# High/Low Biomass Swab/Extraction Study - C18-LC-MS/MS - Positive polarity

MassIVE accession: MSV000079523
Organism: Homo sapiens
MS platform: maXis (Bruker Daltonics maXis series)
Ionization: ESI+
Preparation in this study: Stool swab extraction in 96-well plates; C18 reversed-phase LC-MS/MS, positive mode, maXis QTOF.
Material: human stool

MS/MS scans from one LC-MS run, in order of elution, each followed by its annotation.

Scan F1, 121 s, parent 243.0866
137.0612 (23, C8H9O2+), 140.0483 (47), 155.0702 (54, C8H11O3+ (loss of C3H4O3)), 179.0719 (19, C10H11O3+ (loss of CH2O2 + H2O)), 181.0500 (37, C9H9O4+ (loss of C2H6O2)), 193.0486 (39, C10H9O4+ (loss of CH6O2)), 197.0796 (21, C10H13O4+ (loss of CH2O2)), 207.0647 (24, C11H11O4+ (loss of 2 H2O)), 225.0760 (37, C11H13O5+ (loss of H2O)), 243.0870 (100, C11H15O6+ (precursor))
Which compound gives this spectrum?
Ion formula C11H15O6+; adduct and structure open. Confidence 0.96.
Candidates for C11H14O6 [M+H]+, with the chance of each: 2,3-dihydroxy-1-(4-hydroxy-3,5-dimethoxyphenyl)propan-1-one, COc1cc(C(=O)C(O)CO)cc(OC)c1O 0.20 | COC(=O)C1=COC(O)C2C1C(O)C1OC12C 0.14 | COc1cc(C(=O)C(O)CO)cc(CO)c1O 0.04 | other 0.62

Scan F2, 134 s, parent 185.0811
97.9928 (11), 123.0799 (20, C8H11O+ (loss of CH2O3)), 125.0606 (26, C7H9O2+ (loss of C2H4O2)), 151.0727 (16), 153.0538 (75, C8H9O3+ (loss of CH4O)), 154.0632 (37), 155.0369 (12), 169.0899 (11), 170.0580 (16), 185.0805 (100, C9H13O4+ (precursor))
What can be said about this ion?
Ion formula C9H13O4+; adduct and structure open. Confidence 1.00.
Candidates for C9H12O4 [M+H]+, with the chance of each: 3,4,5-Trimethoxyphenol, COc1cc(O)cc(OC)c1OC 0.17 | ubiquinol-0, COc1c(O)cc(C)c(O)c1OC 0.06 | 2,3,5-trimethoxyphenol, COc1cc(O)c(OC)c(OC)c1 0.04 | other 0.73

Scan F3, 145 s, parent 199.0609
95.0490 (9, C6H7O+), 123.0442 (46, C7H7O2+ (loss of C2H4O3)), 140.0476 (100), 155.0706 (63, C8H11O3+ (loss of CO2)), 156.0748 (14), 163.0730 (11), 167.0335 (11, C8H7O4+ (loss of CH4O)), 181.0502 (13, C9H9O4+ (loss of H2O)), 181.0858 (10), 199.0601 (68, C9H11O5+ (precursor))
What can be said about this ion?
Ion formula C9H11O5+; adduct and structure open. Likely class: Benzene and substituted derivatives. Confidence 1.00.

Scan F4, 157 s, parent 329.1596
107.0490 (100, C7H7O+), 108.0523 (15), 149.0598 (23, C9H9O2+), 149.0958 (59, C10H13O+), 173.0598 (29, C11H9O2+), 173.0940 (15), 215.0707 (19, C13H11O3+), 215.1062 (20, C14H15O2+), 233.0798 (19, C13H13O4+ (loss of C3H12O3)), 275.1293 (21, C16H19O4+ (loss of 3 H2O))
Identity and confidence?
Ion C16H25O7+, likely [M+H]+ of C16H24O7; structure open. Confidence 0.94.
Candidates for C16H24O7 [M+H]+, with the chance of each: Rhododendrin, CC(CCc1ccc(O)cc1)OC1OC(CO)C(O)C(O)C1O 0.47 | CC(O)CCc1ccc(OC2OC(CO)C(O)C(O)C2O)cc1 0.10 | other 0.43

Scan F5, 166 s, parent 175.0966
83.0848 (27, C6H11+ (loss of C2H4O4)), 95.0854 (13, C7H11+ (loss of CH4O4)), 106.9570 (8), 111.0809 (37, C7H11O+ (loss of CH2O2 + H2O)), 112.0844 (14), 113.0969 (17, C7H13O+ (loss of CH2O3)), 129.0890 (22), 139.0743 (13, C8H11O2+ (loss of 2 H2O)), 157.0856 (100, C8H13O3+ (loss of H2O)), 175.0969 (52, C8H15O4+ (precursor))
What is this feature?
Ion C8H15O4+, likely [M+H]+ of C8H14O4; structure open. Confidence 0.91.
